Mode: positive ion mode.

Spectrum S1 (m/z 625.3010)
strong (>30%): 581.3121 [C35H41N4O4+ loss of CO2] 553.2764 552.2729 [C35H38NO5+ loss of CH3N3O] 508.2831 [C34H38NO3+] 465.2283
medium (5-30%): 625.3012 [C36H41N4O6+ (precursor)] 582.3156 580.3005 579.2964 [C35H39N4O4+ loss of CH2O2] 566.2850 565.2809 [C34H37N4O4+ loss of C2H4O2] 551.2656 [C33H35N4O4+ loss of C3H6O2] 537.2474 [C32H33N4O4+ loss of C4H8O2] 509.2879 493.2606 479.2442 [C30H31N4O2+] 466.2328 421.2390 [C28H29N4+]
Result: Likely formula C36H40N4O6 ([M+H]+, ion C36H41N4O6+). Eluted at 1209 s.
Ranked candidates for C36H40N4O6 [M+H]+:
- 0.22 C=Cc1c(C)c2cc3nc(c(CC(=O)OC)c4nc(cc5[nH]c(cc1[nH]2)c(C)c5CC)C(C)=C4C(=O)O)C(CCC(=O)OC)C3C
- 0.78 not listed

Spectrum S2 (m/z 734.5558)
strong (>30%): 280.2635 [C18H34NO+] 274.2525 [C19H32N+] 257.2264 [C19H29+] 236.1492 [C10H22NO5+] 184.0734 [C9H12O4+•] 109.1010 [C8H13+] 95.0853 [C7H11+] 81.0696 [C6H9+]
medium (5-30%): 554.4923 [C37H64NO2+] 292.2648 237.1521 173.1326 [C13H17+] 159.1168 [C12H15+] 145.1012 [C11H13+] 133.1014 [C10H13+] 131.0856 [C10H11+] 119.0855 [C9H11+] 105.0699 [C8H9+]
Result: Formula only (level 4): C43H75NO8, [M+H]+. Eluted at 1358 s.

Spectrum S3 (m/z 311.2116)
strong (>30%): 227.1178 [C14H15N2O+ loss of C6H12]
medium (5-30%): 311.2112 [C20H27N2O+ (precursor)] 185.1073 [C12H13N2+]
weak (<5%): 226.1102 209.1072
Result: Composition C20H27N2O+; not identified further. Eluted at 1118 s.

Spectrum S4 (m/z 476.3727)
strong (>30%): 178.1226 [C11H16NO+] 161.0961 [C11H13O+] 82.0649 [C5H8N+]
medium (5-30%): 344.2952 [C23H38NO+] 316.2997 [C22H38N+] 280.2631 [C18H34NO+] 263.2371 [C18H31O+] 196.1333 [C11H18NO2+] 160.1120 [C11H14N+] 149.0960 [C10H13O+] 148.1120 [C10H14N+] 133.1010 [C10H13+] 119.0853 [C9H11+] 112.0754 [C6H10NO+] 105.0696 [C8H9+] 95.0853 [C7H11+] 94.0649 [C6H8N+] 81.0698 [C6H9+]
Result: Best ion formula, uncertain: C29H50NO4+. Eluted at 1161 s.

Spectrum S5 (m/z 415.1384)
strong (>30%): 397.1279 [C22H21O7+ loss of H2O]
medium (5-30%): 415.1389 [C22H23O8+ (precursor)] 398.1313 382.1045 [C21H18O7+•] 380.1223 379.1174 [C22H19O6+ loss of 2 H2O] 369.1331 [C21H21O6+ loss of CH2O2] 351.1224 [C21H19O5+ loss of CH2O2 + H2O]
weak (<5%): 397.0838 397.0630 383.1075 370.1364 355.1206 354.1127 354.0758
Result: Likely formula C22H22O8 ([M+H]+, ion C22H23O8+). Eluted at 1175 s.

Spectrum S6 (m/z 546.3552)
strong (>30%): 184.0733 [C5H15NO4P+] 104.1068 [C5H14NO+]
medium (5-30%): 124.9997 [C2H6O4P+] 86.0963 [C5H12N+]
Result: lysophosphatidylcholine; LPC 20:3; C28H52NO7P; [M+H]+. Double-bond position and branching are not determined. Eluted at 1098 s.

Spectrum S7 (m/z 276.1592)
strong (>30%): 276.1595 [C16H22NO3+ (precursor)]
weak (<5%): 261.1340 220.0974 [C12H14NO3+ loss of C4H8] 202.1223 [C13H16NO+ loss of C3H6O2]
Result: Composition C16H22NO3+; not identified further. Eluted at 1199 s.

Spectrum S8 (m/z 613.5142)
strong (>30%): 115.0865 [C5H11N2O+]
medium (5-30%): 338.2682 [C20H36NO3+] 337.2852 [C20H37N2O2+] 319.2744 [C20H35N2O+] 133.0970 [C5H13N2O2+] 116.0705 [C5H10NO2+] 70.0649 [C4H8N+]
weak (<5%): 355.2955 339.2724 291.2796 159.0764 116.0898 113.0709
Result: Likely formula C35H68N2O6 ([M+H]+, ion C35H69N2O6+). Class: Carboxylic acids and derivatives. Eluted at 1171 s.
Ranked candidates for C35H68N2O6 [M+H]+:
- 0.13 CC(C)CCCCCCCCCC(O)CC(=O)OC(CCCCCCCCCC(C)C)CC(=O)NC(CCCN)C(=O)O (in silico)
- 0.87 not listed

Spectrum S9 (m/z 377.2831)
strong (>30%): 377.2833 [C27H37O+ (precursor)]
medium (5-30%): 265.1588 [C19H21O+] 247.1479 [C19H19+] 209.1322 [C16H17+] 181.1006 [C14H13+]
weak (<5%): 361.2542 359.2733 [C27H35+ loss of H2O] 349.2549 335.2745 264.1500 [C19H20O+•] 251.1428 [C18H19O+] 249.1269 [C18H17O+] 237.1281 [C17H17O+] 232.1240 [C18H16+•] 223.1468 221.1319 [C17H17+] 207.1171 [C16H15+] 195.1166 [C15H15+]
Result: Best ion formula, uncertain: C27H37O+. Eluted at 1359 s.

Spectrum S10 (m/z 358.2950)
strong (>30%): 90.0547 [C3H8NO2+]
medium (5-30%): 348.9307 344.1151 327.7292 326.1578 313.0472 291.8468 280.2655 229.0681 206.1644 151.1899 94.0382
Result: Composition C20H40NO4+; not identified further. Eluted at 1207 s.

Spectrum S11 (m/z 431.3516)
strong (>30%): 167.0702 [C9H11O3+]
medium (5-30%): 221.1171 [C13H17O3+] 217.1225 [C14H17O2+] 207.1014 [C12H15O3+] 203.1067 [C13H15O2+] 193.0859 [C11H13O3+] 189.0911 [C12H13O2+] 181.0858 [C10H13O3+] 179.1067 [C11H15O2+] 179.0702 [C10H11O3+] 177.0907 [C11H13O2+] 165.0909 [C10H13O2+] 165.0546 [C9H9O3+] 151.0753 [C9H11O2+] 95.0852 [C7H11+] 85.1008 [C6H13+] 71.0853 [C5H11+]
weak (<5%): 235.1326 [C14H19O3+]
Result: Composition C28H47O3+; not identified further. Class: Prenol lipids. Eluted at 1404 s.

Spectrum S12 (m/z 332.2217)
strong (>30%): 332.2220 [C20H30NO3+ (precursor)] 300.1957 [C19H26NO2+ loss of CH4O]
medium (5-30%): 272.2006 [C18H26NO+ loss of C2H4O2]
weak (<5%): 301.1548 300.1451
Result: Composition C20H30NO3+; not identified further. Eluted at 1248 s.

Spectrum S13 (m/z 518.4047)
strong (>30%): 518.4049 [C28H56NO7+ (precursor)] 104.1068 [C5H14NO+]
medium (5-30%): 132.1018 [C6H14NO2+]
weak (<5%): 105.1100 86.0963
Result: Composition C28H56NO7+; not identified further. Eluted at 1119 s.

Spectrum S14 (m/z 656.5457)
strong (>30%): 446.3473 [C24H48NO6+] 428.3369 [C24H46NO5+] 144.1019 [C7H14NO2+]
medium (5-30%): 447.3509 429.3405 325.2735 [C20H37O3+] 200.1283 [C10H18NO3+] 162.1127 [C7H16NO3+] 100.1119 [C6H14N+]
weak (<5%): 446.2938 236.1477 218.1375 184.0721 97.0644 [C6H9O+] 95.0850 85.1006 [C6H13+] 71.0852 58.0645 [C3H8N+]
Result: Likely formula C38H73NO7 ([M+H]+, ion C38H74NO7+). Eluted at 1236 s.
Ranked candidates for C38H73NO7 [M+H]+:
- 0.16 CCCCCCCCCCCCCC(=O)OCC(COCC(C[N+](C)(C)C)C(=O)[O-])OC(=O)CCCCCCCCCCCCC
- 0.84 not listed

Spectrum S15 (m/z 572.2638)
strong (>30%): 399.1440 [C22H23O7+] 371.1491 [C21H23O6+] 158.0965 [C11H12N+]
medium (5-30%): 554.2527 [C34H36NO6+ loss of H2O] 381.1335 [C22H21O6+] 363.1230 [C22H19O5+] 357.1333 [C20H21O6+] 343.1174 [C19H19O6+] 174.1280 [C12H16N+]
weak (<5%): 572.2687 [C34H38NO7+ (precursor)] 486.1924 384.1220 356.0909 353.1377 339.1213 329.1028 [C18H17O6+] 328.0945
Result: Level 4: C34H38NO7+. Eluted at 1341 s.

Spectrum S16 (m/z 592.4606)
strong (>30%): 334.2413 [C17H36NO3S+]
medium (5-30%): 352.2517 [C17H38NO4S+] 252.2682 [C17H34N+] 124.0063 [C2H6NO3S+] 109.1008 [C8H13+]
weak (<5%): 123.1170 97.1009 95.0855 [C7H11+] 83.0852 81.0699 [C6H9+] 69.0698
Result: Likely formula C32H65NO6S ([M+H]+, ion C32H66NO6S+). Eluted at 1493 s.
Ranked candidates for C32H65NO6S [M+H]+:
- 0.23 CC(C)CCCCCCCCCCCC(O)C(CS(=O)(=O)O)NC(=O)C(O)CCCCCCCCCCC(C)C
- 0.03 CCCCCCCCCCCCCCC(O)C(CS(=O)(=O)O)NC(=O)C(O)CCCCCCCCCCCCC
- 0.74 not listed

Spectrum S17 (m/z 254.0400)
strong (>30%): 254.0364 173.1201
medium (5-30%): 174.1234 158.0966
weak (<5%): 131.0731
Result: Unassigned. Eluted at 1131 s.

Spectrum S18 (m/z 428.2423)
strong (>30%): 428.2430 [C25H34NO5+ (precursor)] 236.0553 [C11H10NO5+] 191.1795 [C14H23+]
medium (5-30%): 410.2324 [C25H32NO4+ loss of H2O] 396.2169 [C24H30NO4+ loss of CH4O] 378.2066 [C24H28NO3+ loss of CH6O2] 354.2051 [C22H28NO3+ loss of C3H6O2] 332.2010 [C23H26NO+ loss of C2H8O4] 272.0920 [C15H14NO4+] 260.0911 [C14H14NO4+] 258.0759 [C14H12NO4+] 238.0713 [C11H12NO5+] 206.0446 [C10H8NO4+] 137.1323 [C10H17+]
weak (<5%): 382.2002 [C23H28NO4+ loss of C2H6O] 246.0767 [C13H12NO4+] 121.1014 [C9H13+] 95.0870
Result: Composition C25H34NO5+; not identified further. Eluted at 1194 s.

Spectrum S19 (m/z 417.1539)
strong (>30%): 399.1440 [C22H23O7+ loss of H2O] 381.1334 [C22H21O6+ loss of 2 H2O] 371.1490 [C21H23O6+ loss of CH2O2] 339.1227 [C20H19O5+ loss of C2H6O3]
medium (5-30%): 417.1561 [C22H25O8+ (precursor)] 400.1471 382.1368 372.1527 363.1229 [C22H19O5+ loss of 3 H2O] 357.1332 [C20H21O6+ loss of C2H4O2] 353.1385 [C21H21O5+ loss of CH2O2 + H2O] 343.1178 [C19H19O6+ loss of C3H6O2] 340.1263 338.1145 [C20H18O5+•] 329.1020 [C18H17O6+ loss of C4H8O2] 328.0945
weak (<5%): 366.1097 311.1281 [C19H19O4+]
Result: Likely formula C22H24O8 ([M+H]+, ion C22H25O8+). Eluted at 1232 s.

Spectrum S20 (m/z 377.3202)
strong (>30%): 377.3202 [C28H41+ (precursor)] 293.2264 [C22H29+ loss of C6H12] 252.1872 [C19H24+•] 251.1793 [C19H23+] 83.0853 [C6H11+] 69.0697 [C5H9+]
medium (5-30%): 307.2417 [C23H31+ loss of C5H10] 253.1949 [C19H25+] 237.1643 [C18H21+] 225.1638 [C17H21+] 213.1636 [C16H21+] 211.1481 [C16H19+] 199.1484 [C15H19+] 183.1168 [C14H15+] 157.1010 [C12H13+] 125.1322 [C9H17+] 109.1008 [C8H13+] 81.0696 [C6H9+]
Result: Composition C28H41+; not identified further. Eluted at 1389 s.

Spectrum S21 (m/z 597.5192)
strong (>30%): 115.0864 [C5H11N2O+]
medium (5-30%): 324.2532 [C19H34NO3+] 323.2690 [C19H35N2O2+] 305.2599 116.0703 [C5H10NO2+] 70.0649 [C4H8N+]
weak (<5%): 553.2978 352.2841 [C21H38NO3+] 351.3025 341.2795 209.1889 159.0763 141.0652 133.0963 [C5H13N2O2+] 121.1015 97.1013 95.0856 83.0854
Result: Likely formula C35H68N2O5 ([M+H]+, ion C35H69N2O5+). Eluted at 1211 s.
Ranked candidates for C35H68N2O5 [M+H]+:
- 0.17 CCCCCCCCCCCCCCCC(=O)OC(CCCCCCCCCCC)CC(=O)NC(CCCN)C(=O)O (in silico)
- 0.13 CCCCCCCCCCCCCCCC(=O)OC(CCCCCC)CCCCCCC(=O)NC(CCCN)C(=O)O
- 0.70 not listed

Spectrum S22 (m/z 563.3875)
strong (>30%): 209.1322 [C16H17+] 173.1323 [C13H17+] 157.1011 [C12H13+] 133.1010 [C10H13+]
medium (5-30%): 563.3879 [C40H51O2+ (precursor)] 221.1533 [C14H21O2+] 203.1427 [C14H19O+] 197.1322 [C15H17+] 195.1165 [C15H15+] 185.1323 [C14H17+] 183.1165 [C14H15+] 171.1167 [C13H15+] 165.0907 [C10H13O2+] 159.1166 [C12H15+] 151.0753 [C9H11O2+] 145.1012 [C11H13+] 143.0852 [C11H11+] 119.0853 [C9H11+]
Result: Likely formula C40H50O2 ([M+H]+, ion C40H51O2+). Class: Prenol lipids. Eluted at 1137 s.

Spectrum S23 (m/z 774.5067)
strong (>30%): 184.0733 [C5H15NO4P+]
medium (5-30%): 495.3507 494.3464 124.9997 [C2H6O4P+] 86.0963 [C5H12N+]
weak (<5%): 236.1491 104.1070
Result: PC 36:8, C44H72NO8P, [M+H]+; phosphatidylcholine by its class-specific fragments. Eluted at 1275 s.

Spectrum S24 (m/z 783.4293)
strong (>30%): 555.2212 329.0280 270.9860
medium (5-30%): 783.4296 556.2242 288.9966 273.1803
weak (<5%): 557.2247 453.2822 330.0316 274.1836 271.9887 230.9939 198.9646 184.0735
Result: Unknown. Eluted at 1485 s.

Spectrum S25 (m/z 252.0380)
strong (>30%): 252.0384 [C12H15BrN+ (precursor)] 173.1199 [C12H15N+•]
medium (5-30%): 174.1233 158.0965 [C11H12N+ loss of CH3Br]
weak (<5%): 159.1000 131.0730
Result: Likely formula C12H14BrN ([M+H]+, ion C12H15BrN+). Eluted at 1130 s.
Ranked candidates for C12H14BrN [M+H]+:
- 0.28 6-bromo-2,2,4-trimethyl-1H-quinoline, CC1=CC(C)(C)Nc2ccc(Br)cc21
- 0.10 7-bromo-2,2,4-trimethyl-1H-quinoline, CC1=CC(C)(C)Nc2cc(Br)ccc21
- 0.06 8-bromo-2,2,4-trimethyl-1H-quinoline, CC1=CC(C)(C)Nc2c(Br)cccc21
- 0.56 not listed

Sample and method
Source given for the study: environmental samples
Instrument: Q Exactive
Preparation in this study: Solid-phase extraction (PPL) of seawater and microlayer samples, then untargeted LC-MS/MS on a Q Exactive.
Setting: seaspray mesocosm
Material: total organic matter
Extract: solid-phase extraction (PPL)
Dataset: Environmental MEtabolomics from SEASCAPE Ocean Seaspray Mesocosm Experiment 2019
